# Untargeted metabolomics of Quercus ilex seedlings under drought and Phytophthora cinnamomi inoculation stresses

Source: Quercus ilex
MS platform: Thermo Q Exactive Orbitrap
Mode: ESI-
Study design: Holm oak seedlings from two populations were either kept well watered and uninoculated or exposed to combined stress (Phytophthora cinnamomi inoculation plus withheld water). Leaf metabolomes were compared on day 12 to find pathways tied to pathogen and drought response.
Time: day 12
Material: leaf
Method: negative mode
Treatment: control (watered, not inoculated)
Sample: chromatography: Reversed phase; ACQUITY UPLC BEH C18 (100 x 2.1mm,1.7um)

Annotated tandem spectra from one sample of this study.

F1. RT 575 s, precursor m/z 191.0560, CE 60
- mz 57.0344 intensity 2 [C3H5O-]
- mz 58.9591 intensity 5
- mz 59.0139 intensity 10 [C2H3O2- acetate or sugar cross-ring ion]
- mz 67.0190 intensity 5 [C4H3O-]
- mz 69.0345 intensity 3 [C4H5O-]
- mz 71.0139 intensity 5 [C3H3O2-]
- mz 73.0297 intensity 4 [C3H5O2-]
- mz 79.9574 intensity 2
- mz 81.0347 intensity 4 [C5H5O-]
- mz 83.0502 intensity 3 [C5H7O-]
- mz 85.0296 intensity 60 [C4H5O2-]
- mz 87.0088 intensity 11 [C3H3O3-]
- mz 87.9253 intensity 2
- mz 93.0346 intensity 23 [C6H5O- (loss of CH6O5)]
- mz 99.0451 intensity 2 [C5H7O2- (loss of C2H4O4)]
- mz 102.9489 intensity 8
- mz 108.0217 intensity 1
- mz 109.0296 intensity 5 [C6H5O2- (loss of CH6O4)]
- mz 111.0452 intensity 3 [C6H7O2- (loss of CH4O4)]
- mz 127.0402 intensity 6 [C6H7O3- (loss of CH2O2 + H2O)]
- mz 137.0240 intensity 1 [C7H5O3- (loss of 3 H2O)]
- mz 171.0310 intensity 1
- mz 173.0456 intensity 2 [C7H9O5- (loss of H2O)]
- mz 191.0563 intensity 100 [precursor]
Level 2: Quinic acid | C7H12O6 | [M-H]- | O=C(O)C1(O)CC(O)C(O)C(O)C1

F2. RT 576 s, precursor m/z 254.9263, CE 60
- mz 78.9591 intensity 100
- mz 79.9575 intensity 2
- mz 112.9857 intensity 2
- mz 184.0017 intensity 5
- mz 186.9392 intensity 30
Unknown.

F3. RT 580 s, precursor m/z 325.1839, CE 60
- mz 79.9574 intensity 9
- mz 119.0504 intensity 5 [C8H7O-]
- mz 133.0660 intensity 15 [C9H9O-]
- mz 183.0123 intensity 27 [C8H7O3S-]
- mz 184.0203 intensity 3
- mz 197.0279 intensity 100 [C9H9O3S-]
- mz 198.0360 intensity 12 [C9H10O3S-•]
- mz 211.0436 intensity 5 [C10H11O3S-]
- mz 325.1845 intensity 83 [precursor]
Likely formula C18H30O3S ([M-H]-, ion C18H29O3S-). Likely class: Benzene and substituted derivatives. (p = 0.99).
Possible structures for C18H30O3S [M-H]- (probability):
0.13 4-dodecan-3-ylbenzenesulfonic acid, CCCCCCCCCC(CC)c1ccc(S(=O)(=O)O)cc1
0.87 other

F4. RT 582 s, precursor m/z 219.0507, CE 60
- mz 67.0190 intensity 23 [C4H3O-]
- mz 78.9590 intensity 20
- mz 93.0345 intensity 100 [C6H5O-]
- mz 99.9259 intensity 22
- mz 122.9783 intensity 14
- mz 156.1492 intensity 15
- mz 173.0460 intensity 40 [C7H9O5- (loss of CH2O2)]
Composition C8H11O7-; not identified further. Likely class: Organooxygen compounds. (p = 0.99)

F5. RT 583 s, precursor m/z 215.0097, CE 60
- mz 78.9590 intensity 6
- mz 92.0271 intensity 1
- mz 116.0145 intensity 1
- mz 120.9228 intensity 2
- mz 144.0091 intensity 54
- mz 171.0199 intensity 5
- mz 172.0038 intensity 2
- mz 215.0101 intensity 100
Likely formula C10H4N2O4 ([M-H]-, ion C10H3N2O4-). (p = 0.99).
Possible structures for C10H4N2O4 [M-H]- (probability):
0.49 pyrrolo[3,4-f]isoindole-1,3,5,7-tetrone, O=c1[nH]c(=O)c2cc3c(=O)[nH]c(=O)c3cc12
0.11 pyrrolo[3,4-e]isoindole-1,3,6,8-tetrone, O=c1[nH]c(=O)c2c1ccc1c(=O)[nH]c(=O)c12
0.04 3,5-diiminofuro[3,4-f][2]benzofuran-1,7-dione, N=c1oc(=O)c2cc3c(=O)oc(=N)c3cc12
0.36 other

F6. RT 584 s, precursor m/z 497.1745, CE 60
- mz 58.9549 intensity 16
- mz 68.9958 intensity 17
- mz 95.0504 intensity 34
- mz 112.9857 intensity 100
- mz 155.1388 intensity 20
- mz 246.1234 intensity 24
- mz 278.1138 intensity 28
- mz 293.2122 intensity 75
No confident match or formula.

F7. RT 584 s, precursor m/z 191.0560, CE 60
- mz 57.0345 intensity 2 [C3H5O-]
- mz 58.9590 intensity 4
- mz 59.0139 intensity 9 [C2H3O2- acetate or sugar cross-ring ion]
- mz 67.0188 intensity 3 [C4H3O-]
- mz 69.0344 intensity 3 [C4H5O-]
- mz 71.0140 intensity 4 [C3H3O2-]
- mz 73.0294 intensity 3 [C3H5O2-]
- mz 81.0346 intensity 4 [C5H5O-]
- mz 83.0501 intensity 3 [C5H7O-]
- mz 85.0295 intensity 56 [C4H5O2-]
- mz 87.0088 intensity 13 [C3H3O3-]
- mz 87.9251 intensity 2
- mz 93.0346 intensity 18 [C6H5O- (loss of CH6O5)]
- mz 99.0450 intensity 2 [C5H7O2- (loss of C2H4O4)]
- mz 102.9489 intensity 8
- mz 108.0219 intensity 2
- mz 109.0295 intensity 5 [C6H5O2- (loss of CH6O4)]
- mz 111.0450 intensity 3 [C6H7O2- (loss of CH4O4)]
- mz 127.0400 intensity 7 [C6H7O3- (loss of CH2O2 + H2O)]
- mz 171.0295 intensity 2
- mz 173.0457 intensity 2 [C7H9O5- (loss of H2O)]
- mz 191.0562 intensity 100 [precursor]
[M-H]- of Quinic acid (C7H12O6); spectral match. O=C(O)C1(O)CC(O)C(O)C(O)C1. Compound class: Organic oxygen compounds > Organooxygen compounds.

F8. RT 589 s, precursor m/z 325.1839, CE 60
- mz 79.9574 intensity 11
- mz 119.0501 intensity 6 [C8H7O-]
- mz 133.0660 intensity 15 [C9H9O-]
- mz 183.0122 intensity 25 [C8H7O3S-]
- mz 184.0203 intensity 3
- mz 197.0280 intensity 100 [C9H9O3S-]
- mz 198.0356 intensity 11
- mz 211.0435 intensity 4 [C10H11O3S-]
- mz 325.1845 intensity 77 [precursor]
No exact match. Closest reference: C11-LAS, CCCCCCC(CCCC)c1ccc(S(=O)(=O)O)cc1 ([M-H]- 311.1686), shifted by +14.0157 (+CH2). So [M-H]- of C18H30O3S. Reads as one more CH2 (methylated form or homolog). Treat the relationship as a lead only.

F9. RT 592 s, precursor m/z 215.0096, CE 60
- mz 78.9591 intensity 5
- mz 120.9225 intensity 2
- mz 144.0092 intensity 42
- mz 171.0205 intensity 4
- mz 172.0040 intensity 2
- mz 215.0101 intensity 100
Likely formula C10H4N2O4 ([M-H]-, ion C10H3N2O4-). (p = 0.99).
Possible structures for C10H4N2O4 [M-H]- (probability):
0.49 pyrrolo[3,4-f]isoindole-1,3,5,7-tetrone, O=c1[nH]c(=O)c2cc3c(=O)[nH]c(=O)c3cc12
0.11 pyrrolo[3,4-e]isoindole-1,3,6,8-tetrone, O=c1[nH]c(=O)c2c1ccc1c(=O)[nH]c(=O)c12
0.04 3,5-diiminofuro[3,4-f][2]benzofuran-1,7-dione, N=c1oc(=O)c2cc3c(=O)oc(=N)c3cc12
0.36 other

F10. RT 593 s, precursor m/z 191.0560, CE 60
- mz 57.0344 intensity 1 [C3H5O-]
- mz 58.9591 intensity 3
- mz 59.0139 intensity 8 [C2H3O2- acetate or sugar cross-ring ion]
- mz 67.0189 intensity 2 [C4H3O-]
- mz 69.0345 intensity 2 [C4H5O-]
- mz 71.0139 intensity 4 [C3H3O2-]
- mz 73.0294 intensity 2 [C3H5O2-]
- mz 81.0346 intensity 3 [C5H5O-]
- mz 83.0502 intensity 2 [C5H7O-]
- mz 85.0296 intensity 47 [C4H5O2-]
- mz 87.0089 intensity 9 [C3H3O3-]
- mz 93.0346 intensity 17 [C6H5O- (loss of CH6O5)]
- mz 99.0452 intensity 2 [C5H7O2- (loss of C2H4O4)]
- mz 100.9333 intensity 1
- mz 102.9488 intensity 6
- mz 108.0216 intensity 1
- mz 109.0294 intensity 5 [C6H5O2- (loss of CH6O4)]
- mz 111.0451 intensity 3 [C6H7O2- (loss of CH4O4)]
- mz 127.0402 intensity 6 [C6H7O3- (loss of CH2O2 + H2O)]
- mz 146.9390 intensity 2
- mz 171.0303 intensity 1
- mz 173.0459 intensity 2 [C7H9O5- (loss of H2O)]
- mz 191.0563 intensity 100 [precursor]
C7H12O6, seen as [M-H]-. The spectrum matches Quinic acid, O=C(O)C1(O)CC(O)C(O)C(O)C1 (MSI level 2). Belongs to Organic oxygen compounds / Organooxygen compounds.

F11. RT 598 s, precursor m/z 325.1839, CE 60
- mz 79.9574 intensity 12
- mz 119.0502 intensity 6 [C8H7O-]
- mz 133.0660 intensity 18 [C9H9O-]
- mz 183.0122 intensity 29 [C8H7O3S-]
- mz 184.0198 intensity 3
- mz 197.0280 intensity 100 [C9H9O3S-]
- mz 198.0360 intensity 12 [C9H10O3S-•]
- mz 211.0434 intensity 4
- mz 325.1845 intensity 78 [precursor]
Likely formula C18H30O3S ([M-H]-, ion C18H29O3S-). Likely class: Benzene and substituted derivatives. (p = 0.99).
Possible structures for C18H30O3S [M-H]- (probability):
0.13 4-dodecan-3-ylbenzenesulfonic acid, CCCCCCCCCC(CC)c1ccc(S(=O)(=O)O)cc1
0.87 other

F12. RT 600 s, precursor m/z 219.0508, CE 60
- mz 67.0188 intensity 27 [C4H3O-]
- mz 93.0347 intensity 100 [C6H5O-]
- mz 96.0809 intensity 18
- mz 134.8896 intensity 19
- mz 173.0462 intensity 26 [C7H9O5- (loss of CH2O2)]
Composition C8H11O7-; not identified further. (p = 1.00)
